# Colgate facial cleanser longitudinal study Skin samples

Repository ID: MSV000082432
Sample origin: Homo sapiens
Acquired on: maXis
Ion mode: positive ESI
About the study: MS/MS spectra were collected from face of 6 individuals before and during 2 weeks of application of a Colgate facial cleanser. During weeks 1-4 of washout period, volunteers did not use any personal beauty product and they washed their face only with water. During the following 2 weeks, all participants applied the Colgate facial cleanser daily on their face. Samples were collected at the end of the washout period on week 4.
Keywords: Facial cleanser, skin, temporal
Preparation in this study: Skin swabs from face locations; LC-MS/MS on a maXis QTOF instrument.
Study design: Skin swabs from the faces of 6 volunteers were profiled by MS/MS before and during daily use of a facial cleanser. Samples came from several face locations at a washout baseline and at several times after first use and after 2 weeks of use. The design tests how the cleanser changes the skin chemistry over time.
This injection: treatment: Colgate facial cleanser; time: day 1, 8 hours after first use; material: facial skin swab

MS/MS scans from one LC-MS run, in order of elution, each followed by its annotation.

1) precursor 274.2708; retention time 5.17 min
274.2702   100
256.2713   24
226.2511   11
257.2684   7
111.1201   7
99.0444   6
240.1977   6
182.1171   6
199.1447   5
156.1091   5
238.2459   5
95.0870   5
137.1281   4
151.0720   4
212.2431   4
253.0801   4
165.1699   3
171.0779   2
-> Not annotated.

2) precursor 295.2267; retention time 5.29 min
277.2151   100 C18H29O2+ loss of H2O
295.2271   56 C18H31O3+ (precursor)
189.1132   33
278.2197   20
119.0853   17 C9H11+ loss of C9H20O3
161.1297   14
95.0852   13 C7H11+
222.1559   11
153.0885   10
93.0658   10
226.1259   9
193.1230   9 C12H17O2+ loss of C6H14O
107.0878   9
175.1456   9
177.1312   9
173.1189   8
241.1936   8 C18H25+ loss of 3 H2O
155.1048   7
-> Ion formula C18H31O3+; adduct and structure open. Estimated probability 0.99.

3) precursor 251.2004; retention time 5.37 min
251.2014   100 C16H27O2+ (precursor)
123.1154   34 C9H15+ loss of C7H12O2
109.1010   28 C8H13+ loss of C8H14O2
233.1885   25 C16H25O+ loss of H2O
191.1768   18
113.0584   15 C6H9O2+ loss of C10H18
97.0646   15 C6H9O+ loss of C10H18O
167.1108   15
95.0860   13 C7H11+ loss of C9H16O2
163.1133   13
195.1380   11 C12H19O2+ loss of C4H8
135.1195   11
187.1442   10
205.1892   10
164.1136   9
185.1494   8
126.9163   8
215.1759   8
-> Ion formula C16H27O2+; adduct and structure open. Estimated probability 0.99.

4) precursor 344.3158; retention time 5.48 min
308.2940   100 C20H38NO+ loss of 2 H2O
344.3160   31 C20H42NO3+ (precursor)
326.3053   21 C20H40NO2+ loss of H2O
309.2989   20
278.2830   19 C19H36N+ loss of CH6O3
163.0757   13
327.2015   13
254.2125   9
240.2347   8
225.2230   7
105.0332   7
327.3075   6
167.0710   6
290.2829   5 C20H36N+ loss of 3 H2O
164.0856   5
325.2158   4
112.0772   4
107.0704   4
-> Ion C20H42NO3+, likely [M+H]+ of C20H41NO3; structure open. Estimated probability 0.91.

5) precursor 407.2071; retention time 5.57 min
327.2495   100 C17H36NaO4+ loss of SO3
407.2074   17 C17H36NaO7S+ (precursor)
328.2514   13
292.1414   2
405.2726   2
329.2519   2
123.1164   2
-> Ion C17H36NaO7S+, likely [M+Na]+ of C17H36O7S; structure open. Estimated probability 0.93.
Ranked candidates for C17H36O7S [M+Na]+: 46% 2-[2-(2-undecoxyethoxy)ethoxy]ethyl hydrogen sulfate, CCCCCCCCCCCOCCOCCOCCOS(=O)(=O)O; 54% other

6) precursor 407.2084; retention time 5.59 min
327.2508   100 C17H36NaO4+ loss of SO3
328.2532   20
407.2086   13 C17H36NaO7S+ (precursor)
-> Ion C17H36NaO7S+, likely [M+Na]+ of C17H36O7S; structure open. Estimated probability 0.93.
Ranked candidates for C17H36O7S [M+Na]+: 46% 2-[2-(2-undecoxyethoxy)ethoxy]ethyl hydrogen sulfate, CCCCCCCCCCCOCCOCCOCCOS(=O)(=O)O; 54% other

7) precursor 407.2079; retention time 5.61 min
327.2509   100 C17H36NaO4+ loss of SO3
328.2560   17
407.2094   12 C17H36NaO7S+ (precursor)
329.2582   3
-> Ion C17H36NaO7S+, likely [M+Na]+ of C17H36O7S; structure open. Estimated probability 0.94.
Ranked candidates for C17H36O7S [M+Na]+: 46% 2-[2-(2-undecoxyethoxy)ethoxy]ethyl hydrogen sulfate, CCCCCCCCCCCOCCOCCOCCOS(=O)(=O)O; 54% other

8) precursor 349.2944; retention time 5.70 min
349.2957   100 C19H41O5+ (precursor)
195.1223   46 C8H19O5+ loss of C11H22
89.0591   37
133.0855   18
177.1119   14
199.2120   14
243.2337   12 C15H31O2+ loss of C4H10O3
347.2194   11
151.1042   8
347.1786   7
265.2166   6 C17H29O2+ loss of C2H12O3
302.2461   6
231.0816   5
293.1363   5
313.2471   5
314.2164   5
313.2895   5
244.2324   5
-> Ion C19H41O5+, likely [M+H]+ of C19H40O5; structure open. Estimated probability 0.95.
Ranked candidates for C19H40O5 [M+H]+: 38% 2-[2-[2-(2-undecoxyethoxy)ethoxy]ethoxy]ethanol, CCCCCCCCCCCOCCOCCOCCOCCO; 5% 2-[2-[2-[2-(3-methyldecoxy)ethoxy]ethoxy]ethoxy]ethanol, CCCCCCCC(C)CCOCCOCCOCCOCCO; 5% 2-[2-[2-[2-(2-methyldecoxy)ethoxy]ethoxy]ethoxy]ethanol, CCCCCCCCC(C)COCCOCCOCCOCCO; 5% 2-[2-[2-[2-(7-methyldecoxy)ethoxy]ethoxy]ethoxy]ethanol, CCCC(C)CCCCCCOCCOCCOCCOCCO; 4% 2-[2-[2-[2-(4-methyldecoxy)ethoxy]ethoxy]ethoxy]ethanol, CCCCCCC(C)CCCOCCOCCOCCOCCO; 43% other

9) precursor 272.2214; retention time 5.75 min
90.0548   100 C3H8NO2+ loss of C12H22O
272.2215   81 C15H30NO3+ (precursor)
183.1752   7 C12H23O+ loss of C3H7NO2
91.0549   2
254.2129   2
-> Ion formula C15H30NO3+; adduct and structure open. Likely class: Carboxylic acids and derivatives. Estimated probability 1.00.

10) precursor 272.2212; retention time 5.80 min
90.0545   100 C3H8NO2+ loss of C12H22O
272.2209   83 C15H30NO3+ (precursor)
237.2189   5
255.2280   4
255.1875   3
161.1279   3
171.0341   3
203.0646   3
227.0806   2
88.0332   2
95.0814   2
183.1699   2
235.2025   2
158.1269   2
171.1334   2
197.1297   2
111.1149   2
155.1769   2
-> Ion C15H30NO3+, likely [M+H]+ of C15H29NO3; structure open. Estimated probability 0.92.
Ranked candidates for C15H29NO3 [M+H]+: 10% N-Dodecanoyl-N-methylglycine, CCCCCCCCCCCC(=O)N(C)CC(=O)O; 10% 2-(dodecanoylamino)propanoic acid, CCCCCCCCCCCC(=O)NC(C)C(=O)O; 80% other

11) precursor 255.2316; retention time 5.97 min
237.2199   100 C16H29O+ loss of H2O
255.2305   69 C16H31O2+ (precursor)
219.2088   47 C16H27+ loss of 2 H2O
167.1446   28
135.1165   19 C10H15+ loss of C6H16O2
185.1497   19
95.0874   18
139.1142   16
111.0841   15
143.1046   15
153.1270   14 C10H17O+ loss of C6H14O
97.0997   14
137.1321   14 C10H17+ loss of C6H14O2
181.1579   14 C12H21O+ loss of C4H10O
109.1038   13
83.0853   12 C6H11+ loss of C10H20O2
149.1334   12
97.0654   11 C6H9O+ loss of C10H22O
-> Ion formula C16H31O2+; adduct and structure open. Estimated probability 1.00.

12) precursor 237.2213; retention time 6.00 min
237.2194   100 C16H29O+ (precursor)
219.2099   25 C16H27+ loss of H2O
95.0877   11
109.1017   11 C8H13+ loss of C8H16O
181.0577   10
121.1092   8
175.1464   6
111.0784   6
123.1170   6 C9H15+ loss of C7H14O
101.0961   2 C6H13O+ loss of C10H16
139.1466   2
110.1026   1
-> Ion C16H29O+, likely [M+H]+ of C16H28O; structure open. Estimated probability 0.92.
Ranked candidates for C16H28O [M+H]+: 17% Isobornyl cyclohexanol, CC1C2CC(CC2C2CCCC(O)C2)C1(C)C; 83% other

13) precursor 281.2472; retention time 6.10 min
263.2374   100 C18H31O+ loss of H2O
245.2277   47 C18H29+ loss of 2 H2O
97.1006   45 C7H13+ loss of C11H20O2
281.2446   27 C18H33O2+ (precursor)
179.1429   21 C12H19O+ loss of C6H14O
125.1296   20
135.1157   19 C10H15+ loss of C8H18O2
185.1595   18
264.2454   17
217.1929   16
109.1009   15 C8H13+ loss of C10H20O2
121.1008   15 C9H13+ loss of C9H20O2
161.1320   14
111.1129   14
139.1095   13
151.1124   13 C10H15O+ loss of C8H18O
175.1501   13
221.2238   13
-> Ion formula C18H33O2+; adduct and structure open. Estimated probability 1.00.

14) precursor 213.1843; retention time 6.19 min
195.1738   100 C13H23O+ loss of H2O
177.1633   82 C13H21+ loss of 2 H2O
213.1847   50 C13H25O2+ (precursor)
115.0766   34 C6H11O2+ loss of C7H14
125.0992   32
98.1064   17
97.0627   15
129.0893   15
121.1069   14
141.0657   13
154.1728   12
129.1310   12
196.1851   12
113.1323   11 C8H17+ loss of C5H8O2
188.0016   11
81.0718   10
178.1630   10
157.1231   9 C9H17O2+ loss of C4H8
-> Ion C13H25O2+, likely [M+H]+ of C13H24O2; structure open. Estimated probability 0.94.
Ranked candidates for C13H24O2 [M+H]+: 12% delta-Tridecalactone, CCCCCCCCC1CCCC(=O)O1; 7% 5-nonyloxolan-2-one, CCCCCCCCCC1CCC(=O)O1; 4% 10-Methyldodecan-4-olide, CCC(C)CCCCCC1CCC(=O)O1; 77% other

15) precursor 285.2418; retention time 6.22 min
267.2339   100 C17H31O2+ loss of H2O
285.2421   40 C17H33O3+ (precursor)
249.2260   30
111.1149   23
231.2101   20 C17H27+ loss of 3 H2O
268.2316   18
250.2276   16
161.1316   13
149.1349   12
126.1374   12
91.0601   11
165.1322   10
180.1500   9
225.1852   9 C14H25O2+ loss of C3H8O
242.2799   9
179.1473   8
185.0956   8
113.0549   8
-> Ion formula C17H33O3+; adduct and structure open. Estimated probability 0.95.

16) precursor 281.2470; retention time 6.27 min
263.2363   100 C18H31O+ loss of H2O
97.1012   54 C7H13+ loss of C11H20O2
245.2253   27 C18H29+ loss of 2 H2O
246.2268   26
111.1153   24
219.2121   21 C16H27+ loss of C2H6O2
109.1005   20 C8H13+ loss of C10H20O2
221.1921   18
81.0698   16 C6H9+
83.0879   16
108.0873   15
129.0971   14
279.1924   14
167.1419   13 C11H19O+ loss of C7H14O
138.1016   12
133.1006   12 C10H13+ loss of C8H20O2
265.2383   12
91.0526   12
-> Ion formula C18H33O2+; adduct and structure open. Estimated probability 1.00.

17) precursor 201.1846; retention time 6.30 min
201.1837   100 C12H25O2+ (precursor)
89.0585   6
103.0735   6
117.0904   4 C6H13O2+ loss of C6H12
101.0608   2 C5H9O2+ loss of C7H16
163.1462   2
95.0843   2 C7H11+ loss of C5H14O2
109.1000   1 C8H13+ loss of C4H12O2
183.1738   1 C12H23O+ loss of H2O
97.1016   1 C7H13+ loss of C5H12O2
97.0660   1 C6H9O+ loss of C6H16O
104.0791   1
131.1069   1 C7H15O2+ loss of C5H10
135.0999   1
139.1083   1
125.0953   1
83.0851   1 C6H11+ loss of C6H14O2
93.0714   1
-> Ion formula C12H25O2+; adduct and structure open. Estimated probability 1.00.

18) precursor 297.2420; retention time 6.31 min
279.2313   100 C18H31O2+ loss of H2O
297.2417   33 C18H33O3+ (precursor)
280.2362   17
261.2233   11
243.2111   8 C18H27+ loss of 3 H2O
165.1284   8 C11H17O+ loss of C7H16O2
95.0858   7 C7H11+
99.0795   6 C6H11O+ loss of C12H22O2
111.0812   6 C7H11O+ loss of C11H22O2
147.1168   6 C11H15+ loss of C7H18O3
91.0565   6
181.1586   6 C12H21O+ loss of C6H12O2
257.2451   5
93.0702   5 C7H9+
278.2176   5
109.1025   5
187.1476   4
163.1519   4
-> Ion formula C18H33O3+; adduct and structure open. Estimated probability 1.00.

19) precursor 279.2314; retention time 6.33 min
279.2307   100 C18H31O2+ (precursor)
261.2209   23 C18H29O+ loss of H2O
167.1057   19 C10H15O2+ loss of C8H16
149.0235   16
243.2108   14 C18H27+ loss of 2 H2O
219.2125   13
149.0959   13 C10H13O+ loss of C8H18O
153.0903   11 C9H13O2+ loss of C9H18
95.0854   10 C7H11+ loss of C11H20O2
93.0695   9 C7H9+ loss of C11H22O2
107.0860   9 C8H11+ loss of C10H20O2
181.1213   6 C11H17O2+ loss of C7H14
135.0798   6 C9H11O+ loss of C9H20O
91.0523   6
262.2226   6
205.0833   5
159.1151   4
135.1147   4
-> Ion formula C18H31O2+; adduct and structure open. Estimated probability 1.00.

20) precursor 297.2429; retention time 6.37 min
279.2315   100 C18H31O2+ loss of H2O
297.2392   38
280.2362   22
277.2184   19
169.1201   13
261.2187   9
263.2361   8
113.0971   8 C7H13O+ loss of C11H20O2
278.2151   8
295.2323   7
127.1109   7 C8H15O+ loss of C10H18O2
245.2223   7
95.0901   6
281.2442   6
219.2077   6
179.1787   6 C13H23+ loss of C5H10O3
211.1705   5 C13H23O2+ loss of C5H10O
234.1895   5
-> Ion formula C18H33O3+; adduct and structure open. Estimated probability 0.98.
